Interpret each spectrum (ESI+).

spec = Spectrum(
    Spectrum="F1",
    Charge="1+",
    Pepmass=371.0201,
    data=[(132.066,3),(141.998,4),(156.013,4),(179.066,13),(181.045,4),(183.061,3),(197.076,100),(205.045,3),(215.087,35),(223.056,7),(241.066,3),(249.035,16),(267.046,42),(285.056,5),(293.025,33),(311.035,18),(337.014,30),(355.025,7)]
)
Unknown. It comes off at 507 s. Energy setting: 35.

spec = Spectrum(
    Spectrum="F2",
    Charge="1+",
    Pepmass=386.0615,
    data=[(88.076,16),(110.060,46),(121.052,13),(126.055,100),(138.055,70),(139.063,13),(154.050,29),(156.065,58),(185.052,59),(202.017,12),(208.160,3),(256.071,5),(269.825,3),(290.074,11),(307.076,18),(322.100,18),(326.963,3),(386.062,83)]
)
Ion C15H14F2N3O5S+, likely [M+H]+ of C15H13F2N3O5S; structure open. Confidence 0.94. It comes off at 507 s. Energy setting: 35.
Peaks:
- m/z 386.062 C15H14F2N3O5S+ precursor
- m/z 322.100 C15H14F2N3O3+ loss of O2S
- m/z 307.076 C14H11F2N3O3+•
- m/z 290.074 C14H10F2N3O2+ loss of CH4O3S
- m/z 202.017 C7H8NO4S+ loss of C8H6F2N2O
- m/z 139.063 C7H9NO2+•
- m/z 138.055 C7H8NO2+
- m/z 126.055 C6H8NO2+
- m/z 121.052 C7H7NO+•
- m/z 110.060 C6H8NO+
- m/z 88.076 C4H10NO+
Ranked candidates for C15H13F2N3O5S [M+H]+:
- COc1c(CS(=O)(=O)c2nc3ccc(OC(F)F)cc3[nH]2)[nH]ccc1=O (in silico) 0.18
- not listed 0.82

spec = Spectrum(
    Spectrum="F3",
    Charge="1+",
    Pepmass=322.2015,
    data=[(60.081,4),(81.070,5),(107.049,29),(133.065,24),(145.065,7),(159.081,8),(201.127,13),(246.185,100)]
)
Composition C18H28NO4+; not identified further. Confidence 0.97. It comes off at 511 s. Energy setting: 35.
Peaks:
- m/z 246.185 C16H24NO+ loss of C2H4O3
- m/z 201.127 C14H17O+ loss of C4H11NO3
- m/z 159.081 C11H11O+ loss of C7H17NO3
- m/z 145.065 C10H9O+ loss of C8H19NO3
- m/z 133.065 C9H9O+ loss of C9H19NO3
- m/z 107.049 C7H7O+
- m/z 81.070 C6H9+

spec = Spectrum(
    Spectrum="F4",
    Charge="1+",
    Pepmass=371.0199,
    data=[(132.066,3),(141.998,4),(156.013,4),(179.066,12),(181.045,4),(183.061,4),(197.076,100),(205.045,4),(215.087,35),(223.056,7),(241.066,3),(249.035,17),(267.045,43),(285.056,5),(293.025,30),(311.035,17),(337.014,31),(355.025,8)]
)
Unknown. It comes off at 512 s. Energy setting: 35.

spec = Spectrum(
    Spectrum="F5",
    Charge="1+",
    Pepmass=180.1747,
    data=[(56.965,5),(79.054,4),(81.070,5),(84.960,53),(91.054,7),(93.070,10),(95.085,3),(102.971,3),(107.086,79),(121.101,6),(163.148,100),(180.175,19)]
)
Composition C12H22N+; not identified further. Likely class: Organonitrogen compounds. Confidence 1.00. It comes off at 513 s. Energy setting: 35.
Peaks:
- m/z 180.175 C12H22N+ precursor
- m/z 163.148 C12H19+ loss of NH3
- m/z 121.101 C9H13+ loss of C3H9N
- m/z 107.086 C8H11+ loss of C4H11N
- m/z 93.070 C7H9+ loss of C5H13N
- m/z 91.054 C7H7+ loss of C5H15N
- m/z 81.070 C6H9+ loss of C6H13N

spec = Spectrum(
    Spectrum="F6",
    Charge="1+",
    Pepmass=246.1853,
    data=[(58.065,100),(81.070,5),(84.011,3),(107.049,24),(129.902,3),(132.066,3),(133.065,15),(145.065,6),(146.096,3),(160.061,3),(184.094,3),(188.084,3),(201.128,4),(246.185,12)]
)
Composition C16H24NO+; not identified further. Confidence 1.00. Co-elutes with F3, which gives this ion as a fragment: possibly formed in the source. It comes off at 513 s. Energy setting: 35.
Peaks:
- m/z 246.185 C16H24NO+ precursor
- m/z 145.065 C10H9O+ loss of C6H15N
- m/z 133.065 C9H9O+ loss of C7H15N
- m/z 107.049 C7H7O+ loss of C9H17N
- m/z 81.070 C6H9+ loss of C10H15NO
- m/z 58.065 C3H8N+ loss of C13H16O

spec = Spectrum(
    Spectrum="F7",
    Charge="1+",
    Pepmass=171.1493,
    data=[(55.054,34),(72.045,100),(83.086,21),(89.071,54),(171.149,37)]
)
Composition C9H19N2O+; not identified further. Confidence 1.00. It comes off at 514 s. Energy setting: 35.
Peaks:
- m/z 171.149 C9H19N2O+ precursor
- m/z 89.071 C3H9N2O+ loss of C6H10
- m/z 83.086 C6H11+ loss of C3H8N2O
- m/z 72.045 C3H6NO+ loss of C6H13N
- m/z 55.054 C4H7+ loss of C5H12N2O

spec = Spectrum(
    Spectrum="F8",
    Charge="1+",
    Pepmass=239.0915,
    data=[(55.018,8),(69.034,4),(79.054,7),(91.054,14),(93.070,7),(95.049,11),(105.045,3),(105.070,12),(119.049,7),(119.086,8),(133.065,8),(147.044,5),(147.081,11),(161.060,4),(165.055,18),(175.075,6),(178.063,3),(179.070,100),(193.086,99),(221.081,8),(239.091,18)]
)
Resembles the [M+H]+ spectrum of 7,8-dihydroxy-3,5,7-trimethyl-8H-isochromen-6-one (CC1=CC2=C(C)C(=O)C(C)(O)C(O)C2=CO1, m/z 223.0965); the precursor differs by +O. That gives C12H14O5 ([M+H]+). The formula is firmer than the structure. It comes off at 516 s. Energy setting: 35.
Peaks:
- m/z 239.091 C12H15O5+ precursor
- m/z 221.081 C12H13O4+ loss of H2O
- m/z 193.086 C11H13O3+ loss of CH2O2
- m/z 179.070 C10H11O3+ loss of C2H4O2
- m/z 175.075 C11H11O2+ loss of CH2O2 + H2O
- m/z 161.060 C10H9O2+ loss of C2H6O3
- m/z 147.081 C10H11O+ loss of C2H4O4
- m/z 147.044 C9H7O2+ loss of C3H8O3
- m/z 133.065 C9H9O+ loss of C3H6O4
- m/z 119.086 C9H11+ loss of C3H4O5
- m/z 119.049 C8H7O+ loss of C4H8O4
- m/z 105.070 C8H9+ loss of C4H6O5
- m/z 95.049 C6H7O+ loss of C6H8O4
- m/z 93.070 C7H9+ loss of C5H6O5
- m/z 91.054 C7H7+ loss of C5H8O5
- m/z 79.054 C6H7+ loss of C6H8O5
- m/z 55.018 C3H3O+ loss of C9H12O4

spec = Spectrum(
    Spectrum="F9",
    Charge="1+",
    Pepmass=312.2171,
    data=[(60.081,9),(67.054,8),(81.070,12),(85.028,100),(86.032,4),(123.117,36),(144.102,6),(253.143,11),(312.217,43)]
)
Lipid: CAR 10:2 (C17H29NO4, [M+H]+). Double-bond position and branching are not determined. It comes off at 519 s. Energy setting: 35.
Peaks:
- m/z 312.217 C17H30NO4+ precursor
- m/z 253.143 C14H21O4+ loss of C3H9N
- m/z 144.102 C7H14NO2+ loss of C10H16O2
- m/z 123.117 C9H15+ loss of C8H15NO4
- m/z 85.028 C4H5O2+
- m/z 81.070 C6H9+
- m/z 67.054 C5H7+
- m/z 60.081 C3H10N+

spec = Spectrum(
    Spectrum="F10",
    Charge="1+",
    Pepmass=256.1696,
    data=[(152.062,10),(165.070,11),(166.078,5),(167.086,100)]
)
Composition C17H22NO+; not identified further. Likely class: Benzene and substituted derivatives. Confidence 1.00. It comes off at 519 s. Energy setting: 35.
Peaks:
- m/z 167.086 C13H11+ loss of C4H11NO
- m/z 152.062 C12H8+•

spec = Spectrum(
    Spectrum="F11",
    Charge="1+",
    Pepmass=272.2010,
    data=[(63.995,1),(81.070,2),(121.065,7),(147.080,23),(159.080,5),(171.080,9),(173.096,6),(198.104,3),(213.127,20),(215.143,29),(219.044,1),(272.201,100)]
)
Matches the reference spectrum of Dextromethorphan. Formula C18H25NO, ion [M+H]+, structure COc1ccc2c(c1)C13CCCCC1C(C2)N(C)CC3. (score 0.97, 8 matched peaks). It comes off at 522 s. Energy setting: 35.
Peaks:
- m/z 272.201 C18H26NO+ precursor
- m/z 215.143 C15H19O+ loss of C3H7N
- m/z 213.127 C15H17O+ loss of C3H9N
- m/z 173.096 C12H13O+ loss of C6H13N
- m/z 171.080 C12H11O+ loss of C6H15N
- m/z 159.080 C11H11O+ loss of C7H15N
- m/z 147.080 C10H11O+ loss of C8H15N
- m/z 121.065 C8H9O+ methoxybenzyl

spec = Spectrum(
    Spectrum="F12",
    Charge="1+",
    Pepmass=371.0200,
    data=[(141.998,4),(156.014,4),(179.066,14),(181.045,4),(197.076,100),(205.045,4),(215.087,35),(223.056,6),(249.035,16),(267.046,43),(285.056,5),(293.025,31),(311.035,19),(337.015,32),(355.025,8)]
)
No annotation. It comes off at 523 s. Energy setting: 35.

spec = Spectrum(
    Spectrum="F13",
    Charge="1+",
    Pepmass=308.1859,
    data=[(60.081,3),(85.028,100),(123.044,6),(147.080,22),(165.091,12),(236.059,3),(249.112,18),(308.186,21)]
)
Composition C17H26NO4+; not identified further. Confidence 1.00. It comes off at 523 s. Energy setting: 35.
Peaks:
- m/z 308.186 C17H26NO4+ precursor
- m/z 249.112 C14H17O4+ loss of C3H9N
- m/z 165.091 C10H13O2+ loss of C7H13NO2
- m/z 147.080 C10H11O+ loss of C7H15NO3
- m/z 123.044 C7H7O2+ loss of C10H19NO2
- m/z 85.028 C4H5O2+

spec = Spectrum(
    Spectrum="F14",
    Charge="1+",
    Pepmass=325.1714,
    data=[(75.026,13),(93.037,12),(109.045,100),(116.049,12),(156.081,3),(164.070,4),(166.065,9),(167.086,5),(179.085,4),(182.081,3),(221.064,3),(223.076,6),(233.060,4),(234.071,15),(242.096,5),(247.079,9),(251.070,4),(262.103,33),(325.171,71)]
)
Level 3: C20H21FN2O | [M+H]+ | Citalopram or isomer | CN(C)CCCC1(c2ccc(F)cc2)OCc2cc(C#N)ccc21. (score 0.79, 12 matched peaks). It comes off at 524 s. Energy setting: 35.
Peaks:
- m/z 325.171 C20H22FN2O+ precursor
- m/z 262.103 C18H13FN+ loss of C2H9NO
- m/z 166.065 C12H8N+ loss of C8H14FNO
- m/z 156.081 C11H10N+ loss of C9H12FNO
- m/z 116.049 C8H6N+
- m/z 109.045 C7H6F+

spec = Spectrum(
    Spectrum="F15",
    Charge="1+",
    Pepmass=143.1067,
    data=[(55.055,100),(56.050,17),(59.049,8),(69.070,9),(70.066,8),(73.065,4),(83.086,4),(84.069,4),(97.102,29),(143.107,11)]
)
Ion C8H15O2+, likely [M+H]+ of C8H14O2; structure open. Confidence 0.87. It comes off at 531 s. Energy setting: 35.
Peaks:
- m/z 143.107 C8H15O2+ precursor
- m/z 97.102 C7H13+ loss of CH2O2
- m/z 83.086 C6H11+ loss of C2H4O2
- m/z 69.070 C5H9+ loss of C3H6O2
- m/z 59.049 C3H7O+ loss of C5H8O
- m/z 55.055 C4H7+ loss of C4H8O2

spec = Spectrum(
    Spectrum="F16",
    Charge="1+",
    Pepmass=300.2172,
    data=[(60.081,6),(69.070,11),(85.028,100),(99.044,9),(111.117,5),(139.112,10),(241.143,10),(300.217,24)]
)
[M+H]+ of CAR 9:1, C16H29NO4 (rule-based lipid annotation). It comes off at 532 s. Energy setting: 35.
Peaks:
- m/z 300.217 C16H30NO4+ precursor
- m/z 241.143 C13H21O4+ loss of C3H9N
- m/z 139.112 C9H15O+ loss of C7H15NO3
- m/z 111.117 C8H15+ loss of C8H15NO4
- m/z 99.044 C5H7O2+
- m/z 85.028 C4H5O2+
- m/z 69.070 C5H9+
- m/z 60.081 C3H10N+

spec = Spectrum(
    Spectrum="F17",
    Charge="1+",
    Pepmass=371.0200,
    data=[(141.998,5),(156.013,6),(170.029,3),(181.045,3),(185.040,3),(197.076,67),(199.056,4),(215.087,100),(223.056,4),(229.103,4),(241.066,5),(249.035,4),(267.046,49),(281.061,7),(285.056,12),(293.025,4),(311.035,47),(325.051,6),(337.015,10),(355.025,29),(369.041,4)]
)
Unknown. It comes off at 534 s. Energy setting: 35.

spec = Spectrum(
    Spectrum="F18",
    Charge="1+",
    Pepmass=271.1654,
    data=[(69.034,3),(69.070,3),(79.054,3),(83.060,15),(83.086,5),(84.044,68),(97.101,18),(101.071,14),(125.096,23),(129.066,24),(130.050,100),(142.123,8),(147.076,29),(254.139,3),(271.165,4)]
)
Ion C13H23N2O4+, likely [M+H]+ of C13H22N2O4; structure open. Confidence 0.93. It comes off at 538 s. Energy setting: 35.
Peaks:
- m/z 271.165 C13H23N2O4+ precursor
- m/z 147.076 C5H11N2O3+ loss of C8H12O
- m/z 142.123 C8H16NO+ loss of C5H7NO3
- m/z 130.050 C5H8NO3+ loss of C8H15NO
- m/z 129.066 C5H9N2O2+ loss of C8H14O2
- m/z 125.096 C8H13O+ loss of C5H10N2O3
- m/z 101.071 C4H9N2O+ loss of C9H14O3
- m/z 97.101 C7H13+ loss of C6H10N2O4
- m/z 84.044 C4H6NO+ loss of C9H17NO3
- m/z 83.086 C6H11+ loss of C7H12N2O4
- m/z 83.060 C4H7N2+ loss of C9H16O4

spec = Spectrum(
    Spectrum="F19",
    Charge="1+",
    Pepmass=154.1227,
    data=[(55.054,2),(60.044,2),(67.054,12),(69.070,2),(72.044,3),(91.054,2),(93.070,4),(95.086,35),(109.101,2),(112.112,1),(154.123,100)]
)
Gabapentin-lactam, C9H15NO, [M+H]+, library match (level 2). SMILES O=C1CC2(CCCCC2)CN1. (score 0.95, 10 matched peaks). It comes off at 541 s. Energy setting: 35.
Peaks:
- m/z 154.123 C9H16NO+ precursor
- m/z 112.112 C7H14N+ loss of C2H2O
- m/z 109.101 C8H13+ loss of CH3NO
- m/z 95.086 C7H11+ loss of C2H5NO
- m/z 93.070 C7H9+ loss of C2H7NO
- m/z 91.054 C7H7+ loss of C2H9NO
- m/z 72.044 C3H6NO+ loss of C6H10
- m/z 69.070 C5H9+ loss of C4H7NO
- m/z 67.054 C5H7+ loss of C4H9NO
- m/z 60.044 C2H6NO+ loss of C7H10
- m/z 55.054 C4H7+ loss of C5H9NO

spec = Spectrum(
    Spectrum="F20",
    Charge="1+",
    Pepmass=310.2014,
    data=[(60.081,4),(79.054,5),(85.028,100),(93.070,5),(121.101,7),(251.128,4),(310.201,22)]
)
Composition C17H28NO4+; not identified further. Likely class: Fatty Acyls. Confidence 0.94. It comes off at 551 s. Energy setting: 35.
Peaks:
- m/z 310.201 C17H28NO4+ precursor
- m/z 251.128 C14H19O4+ loss of C3H9N
- m/z 121.101 C9H13+ loss of C8H15NO4
- m/z 93.070 C7H9+
- m/z 85.028 C4H5O2+
- m/z 79.054 C6H7+

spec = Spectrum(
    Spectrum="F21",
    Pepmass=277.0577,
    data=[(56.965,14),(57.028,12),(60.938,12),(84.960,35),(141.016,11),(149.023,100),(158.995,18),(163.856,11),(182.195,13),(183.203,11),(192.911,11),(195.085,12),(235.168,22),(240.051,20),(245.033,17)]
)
Unassigned. It comes off at 553 s. Energy setting: 35.

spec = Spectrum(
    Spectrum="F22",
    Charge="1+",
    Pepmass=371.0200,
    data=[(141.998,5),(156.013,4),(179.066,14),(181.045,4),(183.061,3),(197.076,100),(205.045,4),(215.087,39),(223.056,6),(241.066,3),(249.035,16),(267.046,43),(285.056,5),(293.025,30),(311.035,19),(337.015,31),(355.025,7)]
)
No confident match or formula. It comes off at 558 s. Energy setting: 35.

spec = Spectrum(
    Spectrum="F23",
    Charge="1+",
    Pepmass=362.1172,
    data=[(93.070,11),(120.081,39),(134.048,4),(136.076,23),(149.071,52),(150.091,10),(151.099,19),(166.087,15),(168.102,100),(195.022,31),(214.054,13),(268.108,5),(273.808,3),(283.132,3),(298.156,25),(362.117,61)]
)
Formula C17H19N3O4S, ion [M+H]+. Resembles Omeprazole sulfone (COc1ccc2[nH]c(S(=O)(=O)Cc3ncc(C)c(OC)c3C)nc2c1) but not peak for peak; possibly an isomer. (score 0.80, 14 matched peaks). It comes off at 569 s. Energy setting: 35.
Peaks:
- m/z 362.117 C17H20N3O4S+ precursor
- m/z 298.156 C17H20N3O2+ loss of O2S
- m/z 214.054 C9H12NO3S+ loss of C8H8N2O
- m/z 168.102 C9H14NO2+ loss of C8H6N2O2S
- m/z 166.087 C9H12NO2+ loss of C8H8N2O2S
- m/z 151.099 C9H13NO+•
- m/z 150.091 C9H12NO+
- m/z 149.071 C8H9N2O+
- m/z 136.076 C8H10NO+
- m/z 120.081 C8H10N+
- m/z 93.070 C7H9+

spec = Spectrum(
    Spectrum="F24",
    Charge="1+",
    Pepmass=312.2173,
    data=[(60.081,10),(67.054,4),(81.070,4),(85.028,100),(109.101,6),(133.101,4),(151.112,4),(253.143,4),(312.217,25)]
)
Fragments are those of a acylcarnitine. Mass fits CAR 10:2, C17H29NO4, as [M+H]+. It comes off at 571 s. Energy setting: 35.
Peaks:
- m/z 312.217 C17H30NO4+ precursor
- m/z 253.143 C14H21O4+ loss of C3H9N
- m/z 151.112 C10H15O+ loss of C7H15NO3
- m/z 133.101 C10H13+ loss of C7H17NO4
- m/z 109.101 C8H13+
- m/z 85.028 C4H5O2+
- m/z 67.054 C5H7+
- m/z 60.081 C3H10N+

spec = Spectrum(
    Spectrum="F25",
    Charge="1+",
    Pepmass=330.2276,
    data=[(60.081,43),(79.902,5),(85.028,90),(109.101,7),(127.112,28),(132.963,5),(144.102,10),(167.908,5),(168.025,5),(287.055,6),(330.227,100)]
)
Lipid: CAR 10:1;O (C17H31NO5, [M+H]+). Only the carbons, unsaturation and extra oxygens of the chain are known. It comes off at 573 s. Energy setting: 35.
Peaks:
- m/z 330.227 C17H32NO5+ precursor
- m/z 144.102 C7H14NO2+ loss of C10H18O3
- m/z 127.112 C8H15O+
- m/z 109.101 C8H13+
- m/z 85.028 C4H5O2+
- m/z 60.081 C3H10N+

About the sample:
MS platform: Thermo Orbitrap ID-X tribrid
Run type: pooled QC
Sample: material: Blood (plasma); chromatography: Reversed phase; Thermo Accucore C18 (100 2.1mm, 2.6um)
Title: Metabolomics of COVID patients
